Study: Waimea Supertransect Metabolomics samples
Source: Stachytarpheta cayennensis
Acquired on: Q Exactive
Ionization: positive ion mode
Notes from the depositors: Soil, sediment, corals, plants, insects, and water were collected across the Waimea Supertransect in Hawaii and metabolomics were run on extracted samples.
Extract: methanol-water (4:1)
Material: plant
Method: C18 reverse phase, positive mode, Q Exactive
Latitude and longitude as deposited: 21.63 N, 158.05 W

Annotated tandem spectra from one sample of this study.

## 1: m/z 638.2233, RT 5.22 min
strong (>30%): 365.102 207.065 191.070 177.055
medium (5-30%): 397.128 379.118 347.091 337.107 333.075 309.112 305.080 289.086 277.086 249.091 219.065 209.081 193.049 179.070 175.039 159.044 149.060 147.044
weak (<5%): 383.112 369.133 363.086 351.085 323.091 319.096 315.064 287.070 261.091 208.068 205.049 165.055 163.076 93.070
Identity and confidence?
Ion C33H36NO12+, likely [M+NH4]+ of C33H32O12; structure open. Confidence 0.90.

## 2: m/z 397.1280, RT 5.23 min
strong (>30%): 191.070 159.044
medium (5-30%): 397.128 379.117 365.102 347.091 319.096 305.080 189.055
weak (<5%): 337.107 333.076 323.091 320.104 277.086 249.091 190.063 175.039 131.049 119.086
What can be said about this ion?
Main product ions: 379.117 C22H19O6+, 365.102 C21H17O6+, 347.091 C21H15O5+, 191.070 C11H11O3+, 189.055 C11H9O3+, 159.044 C10H7O2+. The ion is C22H21O7+. Confidence 0.97.
Candidates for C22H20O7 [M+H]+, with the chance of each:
Preussomerin YT2, COC1CCC23Oc4cccc5c4C(Oc4ccc(O)c1c42)(O3)C(OC)CC5=O: 13%
COC(=O)C1=COC2OC3C(=Cc4ccc(C)c(OC)c4)C(=O)OC34C=CC1C24: 3%
something else: 84%

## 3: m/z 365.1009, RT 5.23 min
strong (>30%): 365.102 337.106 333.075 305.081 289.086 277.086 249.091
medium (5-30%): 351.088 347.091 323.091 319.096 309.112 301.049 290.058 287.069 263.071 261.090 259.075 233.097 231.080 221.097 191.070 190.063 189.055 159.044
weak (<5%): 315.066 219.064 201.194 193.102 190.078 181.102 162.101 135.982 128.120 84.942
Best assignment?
The ion is C21H17O6+. Confidence 0.99.

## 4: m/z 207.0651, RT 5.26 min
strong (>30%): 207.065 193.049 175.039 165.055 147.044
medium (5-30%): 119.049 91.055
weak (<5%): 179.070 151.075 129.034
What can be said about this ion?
The ion is C11H11O4+. Confidence 1.00.

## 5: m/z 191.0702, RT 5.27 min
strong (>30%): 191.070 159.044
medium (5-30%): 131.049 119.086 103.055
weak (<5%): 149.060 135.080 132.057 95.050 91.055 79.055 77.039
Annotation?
Level 3: related to the [M+H-H2O]+ ion of Sinapyl alcohol, COc1cc(C=CCO)cc(OC)c1O, with -H2 (-2.0157 Da). That gives C11H11O3+. Treat the relationship as a lead only. May be an in-source fragment of 1.

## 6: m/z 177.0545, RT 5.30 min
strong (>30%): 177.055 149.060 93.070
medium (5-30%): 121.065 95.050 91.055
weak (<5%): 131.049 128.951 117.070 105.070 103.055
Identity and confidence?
The ion is C10H9O3+. Likely class: Benzofurans. Confidence 1.00.

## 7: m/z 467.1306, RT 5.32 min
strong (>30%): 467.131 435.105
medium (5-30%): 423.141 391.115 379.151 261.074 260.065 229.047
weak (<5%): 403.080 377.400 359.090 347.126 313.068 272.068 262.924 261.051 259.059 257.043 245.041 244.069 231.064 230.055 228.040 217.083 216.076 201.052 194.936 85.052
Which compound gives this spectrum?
Fragment formulas: 435.105 C22H20NaO8+, 423.141 C22H24NaO7+. Ion C23H24NaO9+, likely [M+Na]+ of C23H24O9; structure open. Confidence 0.97.

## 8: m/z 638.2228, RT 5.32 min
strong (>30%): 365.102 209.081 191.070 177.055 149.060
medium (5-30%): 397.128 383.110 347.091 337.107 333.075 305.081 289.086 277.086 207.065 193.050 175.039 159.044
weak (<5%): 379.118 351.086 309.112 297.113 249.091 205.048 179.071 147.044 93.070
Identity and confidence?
Fragments: 209.081 C11H13O4+, 191.070 C11H11O3+, 177.055 C10H9O3+. Ion C33H36NO12+, likely [M+NH4]+ of C33H32O12; structure open. Confidence 0.91.

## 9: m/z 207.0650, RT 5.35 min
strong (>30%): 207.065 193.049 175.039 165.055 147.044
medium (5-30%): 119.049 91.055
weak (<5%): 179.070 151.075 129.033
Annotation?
Assigned ions: 193.049 C10H9O4+, 175.039 C10H7O3+, 165.055 C9H9O3+, 147.044 C9H7O2+. The ion is C11H11O4+. Confidence 1.00.

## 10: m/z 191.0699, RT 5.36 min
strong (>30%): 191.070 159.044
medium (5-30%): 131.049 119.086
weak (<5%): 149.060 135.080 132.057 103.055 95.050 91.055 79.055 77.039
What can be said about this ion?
Main product ions: 159.044 C10H7O2+, 131.049 C9H7O+, 119.086 C9H11+, 103.055 C8H7+, 95.050 C6H7O+, 79.055 C6H7+. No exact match. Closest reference: Sinapyl alcohol, COc1cc(C=CCO)cc(OC)c1O ([M+H-H2O]+ 193.0859), shifted by -2.0157 (-H2). That gives C11H11O3+. The link is tentative. Possibly an in-source product of 8.

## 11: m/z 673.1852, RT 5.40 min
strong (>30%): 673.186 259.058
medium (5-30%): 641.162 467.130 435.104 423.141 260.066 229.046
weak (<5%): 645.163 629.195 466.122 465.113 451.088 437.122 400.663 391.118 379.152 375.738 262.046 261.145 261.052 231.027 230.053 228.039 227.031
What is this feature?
Unassigned.

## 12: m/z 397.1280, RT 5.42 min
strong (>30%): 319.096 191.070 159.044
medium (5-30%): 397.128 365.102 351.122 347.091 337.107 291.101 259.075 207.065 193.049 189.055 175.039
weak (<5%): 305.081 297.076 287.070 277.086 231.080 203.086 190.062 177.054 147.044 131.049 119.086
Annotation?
Main product ions: 319.096 C20H15O4+, 191.070 C11H11O3+. The ion is C22H21O7+. Confidence 0.97.
Candidates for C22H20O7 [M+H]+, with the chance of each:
Preussomerin YT2, COC1CCC23Oc4cccc5c4C(Oc4ccc(O)c1c42)(O3)C(OC)CC5=O: 13%
COC(=O)C1=COC2OC3C(=Cc4ccc(C)c(OC)c4)C(=O)OC34C=CC1C24: 3%
something else: 84%

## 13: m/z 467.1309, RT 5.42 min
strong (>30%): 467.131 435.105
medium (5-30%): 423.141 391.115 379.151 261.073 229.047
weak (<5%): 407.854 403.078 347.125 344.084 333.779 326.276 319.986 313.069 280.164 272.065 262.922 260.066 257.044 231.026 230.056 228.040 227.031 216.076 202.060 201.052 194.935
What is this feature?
Ion C23H24NaO9+, likely [M+Na]+ of C23H24O9; structure open. Confidence 0.96.

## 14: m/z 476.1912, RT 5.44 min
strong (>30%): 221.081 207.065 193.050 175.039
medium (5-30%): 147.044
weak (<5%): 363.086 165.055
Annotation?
Peaks explained: 221.081 C12H13O4+, 193.050 C10H9O4+. Tentative composition C24H30NO9+. Confidence 0.53.

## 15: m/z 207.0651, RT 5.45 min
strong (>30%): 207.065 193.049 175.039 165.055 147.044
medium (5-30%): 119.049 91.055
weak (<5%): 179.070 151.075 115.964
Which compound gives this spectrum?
The ion is C11H11O4+. Confidence 1.00.

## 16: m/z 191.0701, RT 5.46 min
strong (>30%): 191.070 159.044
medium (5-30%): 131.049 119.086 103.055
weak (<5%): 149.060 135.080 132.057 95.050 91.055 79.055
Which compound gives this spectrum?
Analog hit: Sinapyl alcohol | COc1cc(C=CCO)cc(OC)c1O | [M+H-H2O]+ | delta -2.0157 | -H2. Ion formula C11H11O3+. The formula is firmer than the structure. Co-elutes with 12, which gives this ion as a fragment: possibly formed in the source.

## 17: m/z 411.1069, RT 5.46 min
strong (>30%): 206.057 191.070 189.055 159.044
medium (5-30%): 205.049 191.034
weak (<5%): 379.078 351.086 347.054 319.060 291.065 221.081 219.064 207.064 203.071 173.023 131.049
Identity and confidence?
Fragment formulas: 319.060 C19H11O5+, 205.049 C11H9O4+, 191.070 C11H11O3+, 191.034 C10H7O4+, 189.055 C11H9O3+, 159.044 C10H7O2+. Level 4: C22H19O8+.

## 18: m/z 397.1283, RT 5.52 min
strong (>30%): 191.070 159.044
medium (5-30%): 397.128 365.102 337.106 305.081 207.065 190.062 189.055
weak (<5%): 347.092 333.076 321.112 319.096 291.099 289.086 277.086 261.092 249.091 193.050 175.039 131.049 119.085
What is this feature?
Assigned ions: 191.070 C11H11O3+, 159.044 C10H7O2+. The ion is C22H21O7+. Confidence 0.99.
